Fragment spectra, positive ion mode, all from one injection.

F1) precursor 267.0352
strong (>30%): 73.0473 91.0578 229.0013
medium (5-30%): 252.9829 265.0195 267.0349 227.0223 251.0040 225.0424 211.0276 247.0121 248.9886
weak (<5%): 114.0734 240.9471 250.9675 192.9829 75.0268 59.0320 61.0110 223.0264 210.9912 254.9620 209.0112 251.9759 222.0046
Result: Not annotated. RT = 17.7 min

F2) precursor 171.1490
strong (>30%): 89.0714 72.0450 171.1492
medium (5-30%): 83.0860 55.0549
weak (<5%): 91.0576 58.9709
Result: Likely formula C9H18N2O ([M+H]+, ion C9H19N2O+). RT = 17.9 min.
Assigned peaks: 171.1492 = C9H19N2O+ (precursor); 89.0714 = C3H9N2O+; 83.0860 = C6H11+; 72.0450 = C3H6NO+; 55.0549 = C4H7+
Chance of each structure for C9H18N2O [M+H]+: 28% 3-Cyclohexyl-1,1-dimethylurea, CN(C)C(=O)NC1CCCCC1; 72% not listed

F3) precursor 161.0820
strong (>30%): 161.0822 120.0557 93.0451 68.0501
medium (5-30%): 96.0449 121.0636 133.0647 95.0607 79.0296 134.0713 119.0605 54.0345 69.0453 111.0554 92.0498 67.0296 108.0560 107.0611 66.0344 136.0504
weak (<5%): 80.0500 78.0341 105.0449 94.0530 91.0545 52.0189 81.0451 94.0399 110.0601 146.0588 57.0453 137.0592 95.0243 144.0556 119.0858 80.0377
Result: Composition C8H9N4+; not identified further. RT = 17.9 min.
Assigned peaks: 161.0822 = C8H9N4+ (precursor); 134.0713 = C7H8N3+; 121.0636 = C6H7N3+•; 120.0557 = C6H6N3+; 119.0605 = C7H7N2+; 108.0560 = C5H6N3+; 107.0611 = C6H7N2+; 105.0449 = C6H5N2+; 95.0607 = C5H7N2+; 93.0451 = C5H5N2+; 92.0498 = C6H6N+; 80.0500 = C5H6N+; 79.0296 = C4H3N2+; 78.0341 = C5H4N+; 69.0453 = C3H5N2+; 68.0501 = C4H6N+; 67.0296 = C3H3N2+; 66.0344 = C4H4N+; 54.0345 = C3H4N+

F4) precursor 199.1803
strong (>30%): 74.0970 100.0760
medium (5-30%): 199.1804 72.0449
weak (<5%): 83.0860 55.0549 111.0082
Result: Likely formula C11H22N2O ([M+H]+, ion C11H23N2O+). Class: Organic carbonic acids and derivatives. RT = 17.8 min.
Assigned peaks: 199.1804 = C11H23N2O+ (precursor); 100.0760 = C5H10NO+; 83.0860 = C6H11+; 74.0970 = C4H12N+; 72.0449 = C3H6NO+
Chance of each structure for C11H22N2O [M+H]+: 20% 3-cyclohexyl-1,1-diethylurea, CCN(CC)C(=O)NC1CCCCC1; 80% not listed

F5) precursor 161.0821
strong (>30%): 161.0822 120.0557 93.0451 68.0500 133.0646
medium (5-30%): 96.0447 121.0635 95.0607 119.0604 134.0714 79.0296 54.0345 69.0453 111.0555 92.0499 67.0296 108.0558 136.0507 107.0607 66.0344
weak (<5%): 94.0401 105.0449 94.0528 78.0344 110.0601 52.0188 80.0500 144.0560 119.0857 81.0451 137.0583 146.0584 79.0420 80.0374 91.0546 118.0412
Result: Composition C8H9N4+; not identified further. RT = 17.8 min.
Assigned peaks: 161.0822 = C8H9N4+ (precursor); 134.0714 = C7H8N3+; 121.0635 = C6H7N3+•; 120.0557 = C6H6N3+; 119.0604 = C7H7N2+; 108.0558 = C5H6N3+; 107.0607 = C6H7N2+; 105.0449 = C6H5N2+; 95.0607 = C5H7N2+; 94.0401 = C4H4N3+; 93.0451 = C5H5N2+; 92.0499 = C6H6N+; 79.0296 = C4H3N2+; 69.0453 = C3H5N2+; 68.0500 = C4H6N+; 67.0296 = C3H3N2+; 66.0344 = C4H4N+; 54.0345 = C3H4N+

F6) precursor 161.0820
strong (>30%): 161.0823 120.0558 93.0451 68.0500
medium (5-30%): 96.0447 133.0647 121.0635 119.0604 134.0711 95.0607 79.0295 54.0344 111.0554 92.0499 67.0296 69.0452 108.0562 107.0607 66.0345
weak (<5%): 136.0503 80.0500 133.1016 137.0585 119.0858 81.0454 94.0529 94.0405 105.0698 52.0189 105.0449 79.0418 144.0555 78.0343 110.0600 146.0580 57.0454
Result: Composition C8H9N4+; not identified further. RT = 17.7 min.
Assigned peaks: 161.0823 = C8H9N4+ (precursor); 134.0711 = C7H8N3+; 121.0635 = C6H7N3+•; 120.0558 = C6H6N3+; 119.0604 = C7H7N2+; 108.0562 = C5H6N3+; 107.0607 = C6H7N2+; 95.0607 = C5H7N2+; 93.0451 = C5H5N2+; 92.0499 = C6H6N+; 80.0500 = C5H6N+; 79.0295 = C4H3N2+; 69.0452 = C3H5N2+; 68.0500 = C4H6N+; 67.0296 = C3H3N2+; 66.0345 = C4H4N+; 54.0344 = C3H4N+

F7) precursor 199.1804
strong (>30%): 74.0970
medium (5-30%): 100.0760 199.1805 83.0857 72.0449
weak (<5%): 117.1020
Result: Likely formula C11H22N2O ([M+H]+, ion C11H23N2O+). Class: Organic carbonic acids and derivatives. RT = 18.0 min.
Assigned peaks: 199.1805 = C11H23N2O+ (precursor); 100.0760 = C5H10NO+; 83.0857 = C6H11+; 74.0970 = C4H12N+; 72.0449 = C3H6NO+
Chance of each structure for C11H22N2O [M+H]+: 20% 3-cyclohexyl-1,1-diethylurea, CCN(CC)C(=O)NC1CCCCC1; 80% not listed

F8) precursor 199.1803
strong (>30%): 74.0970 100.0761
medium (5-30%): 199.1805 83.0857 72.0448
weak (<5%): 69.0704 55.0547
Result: Likely formula C11H22N2O ([M+H]+, ion C11H23N2O+). Class: Organic carbonic acids and derivatives. RT = 17.9 min.
Assigned peaks: 199.1805 = C11H23N2O+ (precursor); 100.0761 = C5H10NO+; 83.0857 = C6H11+; 74.0970 = C4H12N+; 72.0448 = C3H6NO+
Chance of each structure for C11H22N2O [M+H]+: 20% 3-cyclohexyl-1,1-diethylurea, CCN(CC)C(=O)NC1CCCCC1; 80% not listed

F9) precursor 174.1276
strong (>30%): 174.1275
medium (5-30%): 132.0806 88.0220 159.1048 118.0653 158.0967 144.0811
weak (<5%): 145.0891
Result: [M+H]+, C12H15N, CC1=CC(C)(C)Nc2ccccc21, 2,2,4-Trimethyl-1,2-dihydroquinoline [level 2]. Class: Organoheterocyclic compounds / Quinolines and derivatives. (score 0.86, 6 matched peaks). RT = 17.8 min.
Assigned peaks: 174.1275 = C12H16N+ (precursor); 159.1048 = C11H13N+•; 158.0967 = C11H12N+; 145.0891 = C10H11N+•; 144.0811 = C10H10N+; 132.0806 = C9H10N+; 118.0653 = C8H8N+

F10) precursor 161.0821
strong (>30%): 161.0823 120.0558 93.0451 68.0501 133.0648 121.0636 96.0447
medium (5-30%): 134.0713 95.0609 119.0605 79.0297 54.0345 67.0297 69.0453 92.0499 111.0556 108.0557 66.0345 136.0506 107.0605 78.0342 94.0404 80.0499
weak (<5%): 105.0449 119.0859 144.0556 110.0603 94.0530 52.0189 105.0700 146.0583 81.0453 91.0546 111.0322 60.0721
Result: Composition C8H9N4+; not identified further. RT = 17.6 min.
Assigned peaks: 161.0823 = C8H9N4+ (precursor); 144.0556 = C8H6N3+; 134.0713 = C7H8N3+; 121.0636 = C6H7N3+•; 120.0558 = C6H6N3+; 119.0605 = C7H7N2+; 108.0557 = C5H6N3+; 107.0605 = C6H7N2+; 105.0449 = C6H5N2+; 95.0609 = C5H7N2+; 94.0404 = C4H4N3+; 93.0451 = C5H5N2+; 92.0499 = C6H6N+; 80.0499 = C5H6N+; 79.0297 = C4H3N2+; 78.0342 = C5H4N+; 69.0453 = C3H5N2+; 68.0501 = C4H6N+; 67.0297 = C3H3N2+; 66.0345 = C4H4N+; 54.0345 = C3H4N+

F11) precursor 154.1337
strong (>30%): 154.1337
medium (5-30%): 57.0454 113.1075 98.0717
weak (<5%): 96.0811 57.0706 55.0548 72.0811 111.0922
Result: Composition C8H16N3+; not identified further. RT = 17.7 min.
Assigned peaks: 154.1337 = C8H16N3+ (precursor); 113.1075 = C6H13N2+; 111.0922 = C6H11N2+; 98.0717 = C4H8N3+; 96.0811 = C6H10N+; 72.0811 = C4H10N+; 57.0706 = C4H9+; 57.0454 = C2H5N2+; 55.0548 = C4H7+

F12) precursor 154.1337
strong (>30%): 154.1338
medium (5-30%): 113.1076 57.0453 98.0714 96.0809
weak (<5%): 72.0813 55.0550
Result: Composition C8H16N3+; not identified further. RT = 17.9 min.
Assigned peaks: 154.1338 = C8H16N3+ (precursor); 113.1076 = C6H13N2+; 98.0714 = C4H8N3+; 96.0809 = C6H10N+; 72.0813 = C4H10N+; 57.0453 = C2H5N2+; 55.0550 = C4H7+

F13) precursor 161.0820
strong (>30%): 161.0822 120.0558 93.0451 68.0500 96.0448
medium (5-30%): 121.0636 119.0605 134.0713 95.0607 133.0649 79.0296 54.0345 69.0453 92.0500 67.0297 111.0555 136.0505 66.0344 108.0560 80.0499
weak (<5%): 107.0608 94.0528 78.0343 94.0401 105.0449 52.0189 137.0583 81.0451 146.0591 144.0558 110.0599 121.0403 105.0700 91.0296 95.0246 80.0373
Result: Composition C8H9N4+; not identified further. RT = 18.0 min.
Assigned peaks: 161.0822 = C8H9N4+ (precursor); 134.0713 = C7H8N3+; 121.0636 = C6H7N3+•; 120.0558 = C6H6N3+; 119.0605 = C7H7N2+; 108.0560 = C5H6N3+; 107.0608 = C6H7N2+; 105.0449 = C6H5N2+; 95.0607 = C5H7N2+; 94.0401 = C4H4N3+; 93.0451 = C5H5N2+; 92.0500 = C6H6N+; 80.0499 = C5H6N+; 79.0296 = C4H3N2+; 78.0343 = C5H4N+; 69.0453 = C3H5N2+; 68.0500 = C4H6N+; 67.0297 = C3H3N2+; 66.0344 = C4H4N+; 54.0345 = C3H4N+

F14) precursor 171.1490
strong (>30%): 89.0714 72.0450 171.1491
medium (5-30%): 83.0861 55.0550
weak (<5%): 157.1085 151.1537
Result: Likely formula C9H18N2O ([M+H]+, ion C9H19N2O+). RT = 17.6 min.
Assigned peaks: 171.1491 = C9H19N2O+ (precursor); 89.0714 = C3H9N2O+; 83.0861 = C6H11+; 72.0450 = C3H6NO+; 55.0550 = C4H7+
Chance of each structure for C9H18N2O [M+H]+: 28% 3-Cyclohexyl-1,1-dimethylurea, CN(C)C(=O)NC1CCCCC1; 72% not listed

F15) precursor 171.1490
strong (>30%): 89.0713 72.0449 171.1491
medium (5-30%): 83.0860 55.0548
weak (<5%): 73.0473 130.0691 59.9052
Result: Likely formula C9H18N2O ([M+H]+, ion C9H19N2O+). RT = 17.7 min.
Assigned peaks: 171.1491 = C9H19N2O+ (precursor); 89.0713 = C3H9N2O+; 83.0860 = C6H11+; 72.0449 = C3H6NO+; 55.0548 = C4H7+
Chance of each structure for C9H18N2O [M+H]+: 28% 3-Cyclohexyl-1,1-dimethylurea, CN(C)C(=O)NC1CCCCC1; 72% not listed

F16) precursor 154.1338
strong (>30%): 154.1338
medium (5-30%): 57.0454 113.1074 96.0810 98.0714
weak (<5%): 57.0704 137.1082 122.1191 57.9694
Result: Composition C8H16N3+; not identified further. RT = 17.6 min.
Assigned peaks: 154.1338 = C8H16N3+ (precursor); 137.1082 = C8H13N2+; 113.1074 = C6H13N2+; 98.0714 = C4H8N3+; 96.0810 = C6H10N+; 57.0704 = C4H9+; 57.0454 = C2H5N2+

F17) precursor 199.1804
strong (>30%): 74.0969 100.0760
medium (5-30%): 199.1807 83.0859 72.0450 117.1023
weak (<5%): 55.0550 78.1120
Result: Likely formula C11H22N2O ([M+H]+, ion C11H23N2O+). Class: Organic carbonic acids and derivatives. RT = 17.7 min.
Assigned peaks: 199.1807 = C11H23N2O+ (precursor); 117.1023 = C5H13N2O+; 100.0760 = C5H10NO+; 83.0859 = C6H11+; 74.0969 = C4H12N+; 72.0450 = C3H6NO+
Chance of each structure for C11H22N2O [M+H]+: 20% 3-cyclohexyl-1,1-diethylurea, CCN(CC)C(=O)NC1CCCCC1; 80% not listed

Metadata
Sample origin: Escherichia coli
Instrument: Q Exactive HF
Preparation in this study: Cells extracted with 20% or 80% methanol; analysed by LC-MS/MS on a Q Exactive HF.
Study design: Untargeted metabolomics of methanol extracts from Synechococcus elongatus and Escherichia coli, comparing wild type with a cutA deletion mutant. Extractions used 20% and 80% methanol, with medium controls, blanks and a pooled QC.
Genotype: cutA knockout
Strain: BW25113
Extract: 80% methanol
Data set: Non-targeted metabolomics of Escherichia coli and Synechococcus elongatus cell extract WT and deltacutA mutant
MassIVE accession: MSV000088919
